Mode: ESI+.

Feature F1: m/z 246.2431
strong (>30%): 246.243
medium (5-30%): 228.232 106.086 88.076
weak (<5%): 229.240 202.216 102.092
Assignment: Ion formula C14H32NO2+; adduct and structure open. Class: Fatty Acyls. RT 5.0 min.
Assigned peaks: 202.216: C12H28NO+ loss of C2H4O; 228.232: C14H30NO+ loss of H2O; 246.243: precursor

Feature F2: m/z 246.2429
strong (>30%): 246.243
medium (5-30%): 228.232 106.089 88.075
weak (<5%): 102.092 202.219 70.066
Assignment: Ion formula C14H32NO2+; adduct and structure open. Class: Fatty Acyls. RT 5.0 min.
Assigned peaks: 228.232: C14H30NO+ loss of H2O; 246.243: precursor

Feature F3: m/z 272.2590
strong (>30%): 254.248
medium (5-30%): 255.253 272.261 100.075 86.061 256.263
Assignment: C16H34NO2+; most likely C16H33NO2 as [M+H]+. No structure assigned. RT 5.9 min.
Assigned peaks: 100.075: C5H10NO+; 254.248: C16H32NO+ loss of H2O; 272.261: precursor
Structure candidates for C16H33NO2 [M+H]+, most likely first: CCCCCCCCCCCCN1CCOC(O)C1 (in silico) (11%); none of these (89%)

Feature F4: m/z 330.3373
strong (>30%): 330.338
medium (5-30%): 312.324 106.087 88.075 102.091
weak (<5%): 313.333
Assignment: Ion formula C20H44NO2+; adduct and structure open. Class: Fatty Acyls. RT 7.1 min.
Assigned peaks: 312.324: C20H42NO+ loss of H2O; 330.338: precursor

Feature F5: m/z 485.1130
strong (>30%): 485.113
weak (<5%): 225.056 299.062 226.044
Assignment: Ion formula C23H21F3N2NaO3S+; adduct and structure open. Another ion of the same compound would help confirm this. RT 8.2 min.
Assigned peaks: 226.044: C12H7F2NNa+; 485.113: precursor

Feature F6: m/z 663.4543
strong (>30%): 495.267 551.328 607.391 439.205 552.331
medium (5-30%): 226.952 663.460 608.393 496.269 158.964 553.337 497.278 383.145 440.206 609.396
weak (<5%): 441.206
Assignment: [M+H]+, C42H63O4P, CC(C)(C)c1ccc(OP(=O)(Oc2ccc(C(C)(C)C)cc2C(C)(C)C)Oc2ccc(C(C)(C)C)cc2C(C)(C)C)c(C(C)(C)C)c1, Tris(2,4-di-tert-butylphenyl)phosphate [level 2]. Belongs to Organic acids and derivatives / Organic phosphoric acids and derivatives. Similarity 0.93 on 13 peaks. RT 11.7 min.
Assigned peaks: 439.205: C26H32O4P+; 495.267: C30H40O4P+; 551.328: C34H48O4P+; 607.391: C38H56O4P+ loss of C4H8; 663.460: precursor

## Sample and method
MS platform: maXis
Run type: blank
Method: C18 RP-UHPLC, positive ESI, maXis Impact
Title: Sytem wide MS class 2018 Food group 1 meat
